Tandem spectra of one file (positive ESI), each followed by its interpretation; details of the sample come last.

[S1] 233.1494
> Peak: 56.0503, Intensity: 102 [C3H6N+]
> Peak: 74.0607, Intensity: 1000 [C3H8NO+]
> Peak: 86.0969, Intensity: 158 [C5H12N+]
> Peak: 99.0445, Intensity: 48 [C5H7O2+]
> Peak: 132.1020, Intensity: 271 [C6H14NO2+]
> Peak: 170.9138, Intensity: 55
> Peak: 181.0857, Intensity: 53
> Peak: 187.1441, Intensity: 150 [C9H19N2O2+ (loss of CH2O2)]
> Peak: 188.9244, Intensity: 55
> Peak: 193.9300, Intensity: 268
> Peak: 207.0310, Intensity: 46
> Peak: 211.9405, Intensity: 119
> Peak: 215.1394, Intensity: 57 [C10H19N2O3+ (loss of H2O)]
> Peak: 233.1494, Intensity: 107 [C10H21N2O4+ precursor]
Annotation: C10H21N2O4+; most likely C10H20N2O4 as [M+H]+. No structure assigned. Class: Carboxylic acids and derivatives. RT 0.6 min.
Chance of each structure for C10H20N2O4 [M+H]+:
- 0.18 Threonylleucine, CC(C)CC(NC(=O)C(N)C(C)O)C(=O)O
- 0.05 Thr-Ile, CCC(C)C(NC(=O)C(N)C(C)O)C(=O)O
- 0.77 something else

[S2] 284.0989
> Peak: 70.0658, Intensity: 268 [C4H8N+]
> Peak: 85.0289, Intensity: 46 [C4H5O2+]
> Peak: 86.0969, Intensity: 45
> Peak: 116.0708, Intensity: 150 [C5H10NO2+]
> Peak: 141.1022, Intensity: 160 [C7H13N2O+]
> Peak: 152.0566, Intensity: 1000 [C5H6N5O+]
> Peak: 153.0600, Intensity: 70
> Peak: 169.0970, Intensity: 111 [C8H13N2O2+]
> Peak: 187.1078, Intensity: 38
Annotation: C10H14N5O5+; most likely C10H13N5O5 as [M+H]+. No structure assigned. Class: Purine nucleosides. RT 0.4 min.
Chance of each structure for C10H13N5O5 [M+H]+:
- 0.18 Guanosine, Nc1nc2c(ncn2C2OC(CO)C(O)C2O)c(=O)[nH]1
- 0.04 Crotonoside, Nc1nc(O)nc2c1ncn2C1OC(CO)C(O)C1O
- 0.78 something else

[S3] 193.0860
> Peak: 58.0660, Intensity: 303
> Peak: 59.0500, Intensity: 305 [C3H7O+]
> Peak: 105.0704, Intensity: 273 [C8H9+ (loss of C3H4O3)]
> Peak: 107.9603, Intensity: 260
> Peak: 128.0194, Intensity: 333
> Peak: 133.0649, Intensity: 528 [C9H9O+ (loss of C2H4O2)]
> Peak: 135.0439, Intensity: 1000 [C8H7O2+ (loss of C3H6O)]
> Peak: 141.9706, Intensity: 262
> Peak: 142.9782, Intensity: 166
> Peak: 149.0599, Intensity: 354 [C9H9O2+ (loss of C2H4O)]
> Peak: 161.0594, Intensity: 669 [C10H9O2+ (loss of CH4O)]
> Peak: 170.9142, Intensity: 234
> Peak: 170.9732, Intensity: 295
> Peak: 188.9248, Intensity: 427
Annotation: Ion formula C11H13O3+; adduct and structure open. RT 2.1 min.

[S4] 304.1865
> Peak: 74.0606, Intensity: 399 [C3H8NO+]
> Peak: 83.0609, Intensity: 171 [C4H7N2+]
> Peak: 86.0969, Intensity: 345 [C5H12N+]
> Peak: 100.0760, Intensity: 666 [C5H10NO+]
> Peak: 110.0603, Intensity: 173 [C6H8NO+]
> Peak: 127.0866, Intensity: 246 [C6H11N2O+]
> Peak: 132.1019, Intensity: 290 [C6H14NO2+]
> Peak: 145.0970, Intensity: 1000 [C6H13N2O2+]
> Peak: 155.0814, Intensity: 79 [C7H11N2O2+]
> Peak: 173.0920, Intensity: 841 [C7H13N2O3+]
> Peak: 197.1283, Intensity: 112 [C10H17N2O2+]
> Peak: 233.1494, Intensity: 275 [C10H21N2O4+ (loss of C3H5NO)]
> Peak: 243.1336, Intensity: 134 [C11H19N2O4+ (loss of C2H7NO)]
> Peak: 286.1758, Intensity: 109 [C13H24N3O4+ (loss of H2O)]
Annotation: C13H26N3O5+; most likely C13H25N3O5 as [M+H]+. No structure assigned. Class: Polypeptides. RT 1.1 min.
Chance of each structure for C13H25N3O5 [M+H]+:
- 0.11 Ala-Thr-Leu, CC(C)CC(NC(=O)C(NC(=O)C(C)N)C(C)O)C(=O)O
- 0.06 Thr-Ala-Leu, CC(C)CC(NC(=O)C(C)NC(=O)C(N)C(C)O)C(=O)O
- 0.04 Ala-Thr-Ile, CCC(C)C(NC(=O)C(NC(=O)C(C)N)C(C)O)C(=O)O
- 0.79 something else

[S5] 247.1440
> Peak: 60.0816, Intensity: 601 [C3H10N+ protonated trimethylamine]
> Peak: 85.0654, Intensity: 62
> Peak: 118.0654, Intensity: 43 [C8H8N+ (*c1c[nH]c2ccccc12)]
> Peak: 124.0870, Intensity: 60
> Peak: 144.0808, Intensity: 67 [C10H10N+]
> Peak: 146.0600, Intensity: 461 [C9H8NO+]
> Peak: 147.0634, Intensity: 46
> Peak: 167.1065, Intensity: 81
> Peak: 188.0706, Intensity: 1000 [C11H10NO2+ (loss of C3H9N)]
> Peak: 189.0739, Intensity: 158
> Peak: 224.9266, Intensity: 55
> Peak: 247.1439, Intensity: 36 [C14H19N2O2+ precursor]
Annotation: Hypaphorine, C14H18N2O2, [M+H]+, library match (level 2). SMILES C[N+](C)(C)C(Cc1c[nH]c2ccccc12)C(=O)[O-]. Compound class: Carboxylic acids and derivatives. RT 1.6 min.

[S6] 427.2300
> Peak: 61.0798, Intensity: 58
> Peak: 79.9766, Intensity: 65
> Peak: 110.0715, Intensity: 1000 [C5H8N3+]
> Peak: 120.0808, Intensity: 99 [C8H10N+]
> Peak: 136.0872, Intensity: 86 [C7H10N3+]
> Peak: 166.0861, Intensity: 115 [C9H12NO2+]
> Peak: 181.1081, Intensity: 299
> Peak: 205.9939, Intensity: 84
> Peak: 209.1033, Intensity: 759 [C9H13N4O2+]
> Peak: 210.1064, Intensity: 86
> Peak: 268.3027, Intensity: 64
> Peak: 319.6828, Intensity: 63
> Peak: 409.2195, Intensity: 79 [C18H29N6O5+ (loss of H2O)]
> Peak: 427.2279, Intensity: 92 [C18H31N6O6+ precursor]
Annotation: C18H31N6O6+; most likely C18H30N6O6 as [M+H]+. No structure assigned. Class: Polypeptides. RT 0.5 min.
Chance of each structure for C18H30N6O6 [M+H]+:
- 0.04 CCC(C)C(NC(=O)C(CO)NC(=O)C(Cc1cnc[nH]1)NC(=O)C(C)N)C(=O)O
- 0.04 CC(C)CC(NC(=O)C(CO)NC(=O)C(C)NC(=O)C(N)Cc1cnc[nH]1)C(=O)O (in silico)
- 0.03 CCC(C)C(NC(=O)C(CO)NC(=O)C(C)NC(=O)C(N)Cc1cnc[nH]1)C(=O)O (in silico)
- 0.89 something else

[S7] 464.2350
> Peak: 60.0453, Intensity: 36
> Peak: 72.0814, Intensity: 1000 [C4H10N+]
> Peak: 73.0848, Intensity: 53
> Peak: 120.0657, Intensity: 65 [C4H10NO3+]
> Peak: 131.0813, Intensity: 46 [C5H11N2O2+]
> Peak: 141.0660, Intensity: 32
> Peak: 159.0764, Intensity: 66 [C6H11N2O3+]
> Peak: 159.1126, Intensity: 61 [C7H15N2O2+]
> Peak: 171.0764, Intensity: 131 [C7H11N2O3+]
> Peak: 187.1076, Intensity: 74 [C8H15N2O3+]
> Peak: 189.0869, Intensity: 119 [C7H13N2O4+]
> Peak: 207.0973, Intensity: 105 [C7H15N2O5+]
> Peak: 240.1342, Intensity: 205 [C11H18N3O3+]
> Peak: 270.1443, Intensity: 50 [C12H20N3O4+]
Annotation: C18H34N5O9+; most likely C18H33N5O9 as [M+H]+. No structure assigned. Class: Polypeptides. RT 0.4 min.
Chance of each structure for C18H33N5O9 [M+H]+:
- 0.12 CC(N)C(=O)NC(CO)C(=O)NC(C(=O)NC(CO)C(=O)NC(C(=O)O)C(C)O)C(C)C (in silico)
- 0.88 something else

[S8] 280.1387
> Peak: 72.0814, Intensity: 204 [C4H10N+]
> Peak: 97.0289, Intensity: 114 [C5H5O2+]
> Peak: 118.0865, Intensity: 251 [C5H12NO2+]
> Peak: 130.0863, Intensity: 124 [C6H12NO2+]
> Peak: 174.9689, Intensity: 151
> Peak: 180.0655, Intensity: 120 [C9H10NO3+]
> Peak: 186.9688, Intensity: 163
> Peak: 216.1230, Intensity: 512 [C10H18NO4+ (loss of CH2O2 + H2O)]
> Peak: 234.1335, Intensity: 145 [C10H20NO5+ (loss of CH2O2)]
> Peak: 234.9898, Intensity: 153
> Peak: 244.1179, Intensity: 471 [C11H18NO5+ (loss of 2 H2O)]
> Peak: 262.0920, Intensity: 184
> Peak: 262.1284, Intensity: 1000 [C11H20NO6+ (loss of H2O)]
> Peak: 263.1320, Intensity: 130
Annotation: C11H22NO7+; most likely C11H21NO7 as [M+H]+. No structure assigned. Class: Carboxylic acids and derivatives. RT 0.3 min.
Chance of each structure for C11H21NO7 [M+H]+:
- 0.15 N-(1-Deoxy-1-fructosyl)valine, CC(C)C(NCC1(O)OC(CO)C(O)C1O)C(=O)O
- 0.08 CC(C)C(NCC(=O)C(O)C(O)C(O)CO)C(=O)O
- 0.07 N-(1-deoxy-fructopyranos-1-yl)-valine betaine, CC(C)C(NCC1(O)OCC(O)C(O)C1O)C(=O)O
- 0.70 something else

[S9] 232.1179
> Peak: 70.0658, Intensity: 99 [C4H8N+]
> Peak: 72.0814, Intensity: 422 [C4H10N+]
> Peak: 86.0970, Intensity: 1000 [C5H12N+]
> Peak: 87.0559, Intensity: 93
> Peak: 88.0398, Intensity: 319 [C3H6NO2+]
> Peak: 118.0865, Intensity: 367 [C5H12NO2+]
> Peak: 127.0867, Intensity: 260
> Peak: 152.0706, Intensity: 419 [C8H10NO2+ (loss of C2H8O3)]
> Peak: 169.0971, Intensity: 83
> Peak: 173.0919, Intensity: 190
> Peak: 187.1077, Intensity: 303
> Peak: 188.0363, Intensity: 82
> Peak: 198.0760, Intensity: 309 [C9H12NO4+ (loss of CH6O)]
> Peak: 215.1024, Intensity: 83
Annotation: C10H18NO5+; most likely C10H17NO5 as [M+H]+. No structure assigned. Class: Carboxylic acids and derivatives. RT 0.3 min.

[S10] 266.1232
> Peak: 86.0606, Intensity: 78 [C4H8NO+]
> Peak: 87.0446, Intensity: 74 [C4H7O2+]
> Peak: 97.0287, Intensity: 93 [C5H5O2+]
> Peak: 98.0604, Intensity: 147 [C5H8NO+]
> Peak: 116.0709, Intensity: 145 [C5H10NO2+]
> Peak: 132.0769, Intensity: 452
> Peak: 137.0458, Intensity: 99
> Peak: 144.0656, Intensity: 107 [C6H10NO3+]
> Peak: 166.0496, Intensity: 81 [C8H8NO3+]
> Peak: 182.0814, Intensity: 98 [C9H12NO3+ (loss of CH8O4)]
> Peak: 230.1022, Intensity: 365 [C10H16NO5+ (loss of 2 H2O)]
> Peak: 248.1127, Intensity: 1000 [C10H18NO6+ (loss of H2O)]
> Peak: 249.1161, Intensity: 152
> Peak: 266.1233, Intensity: 219 [C10H20NO7+ precursor]
Annotation: C10H20NO7+; most likely C10H19NO7 as [M+H]+. No structure assigned. RT 0.3 min.
Chance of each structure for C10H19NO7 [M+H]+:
- 0.13 1-[(3-carboxypropyl)amino]-1-deoxy-fructofuranose, O=C(O)CCCNCC1(O)OC(CO)C(O)C1O
- 0.05 O=CC(NCCCC(=O)O)C(O)C(O)C(O)CO (in silico)
- 0.04 O=C(O)CCCNCC(=O)C(O)C(O)C(O)CO
- 0.78 something else

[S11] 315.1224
> Peak: 70.0660, Intensity: 97
> Peak: 87.0446, Intensity: 1000 [C4H7O2+]
> Peak: 89.0603, Intensity: 653
> Peak: 103.0394, Intensity: 900 [C4H7O3+]
> Peak: 131.0706, Intensity: 123 [C6H11O3+]
> Peak: 133.0863, Intensity: 175
> Peak: 147.0654, Intensity: 89 [C6H11O4+]
> Peak: 149.0598, Intensity: 114 [C9H9O2+]
> Peak: 161.0598, Intensity: 102 [C10H9O2+]
> Peak: 175.0967, Intensity: 260
> Peak: 177.1120, Intensity: 98
> Peak: 283.0969, Intensity: 239 [C17H15O4+ (loss of CH4O)]
> Peak: 297.1547, Intensity: 132
> Peak: 315.1222, Intensity: 90 [C18H19O5+ precursor]
Annotation: Tentative composition C18H19O5+. RT 2.0 min.

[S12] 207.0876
> Peak: 71.0498, Intensity: 290 [C4H7O+]
> Peak: 137.0458, Intensity: 1000 [C5H5N4O+ (loss of C4H6O)]
> Peak: 138.0491, Intensity: 52
> Peak: 207.0876, Intensity: 849 [C9H11N4O2+ precursor]
Annotation: C9H11N4O2+; most likely C9H10N4O2 as [M+H]+. No structure assigned. Class: Imidazopyrimidines. RT 0.6 min.
Chance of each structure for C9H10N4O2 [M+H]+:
- 0.13 CC(=O)CCn1cnc2c(=O)[nH]cnc21 (in silico)
- 0.07 CC(=O)CCn1cnc2nc[nH]c(=O)c21 (in silico)
- 0.04 9-(oxolan-2-yl)-1H-purin-6-one, O=c1[nH]cnc2c1ncn2C1CCCO1
- 0.76 something else

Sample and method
Organism or sample type: Homo sapiens
MS platform: Q Exactive
Study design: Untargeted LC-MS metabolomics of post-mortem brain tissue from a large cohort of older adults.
Material: brain tissue
Data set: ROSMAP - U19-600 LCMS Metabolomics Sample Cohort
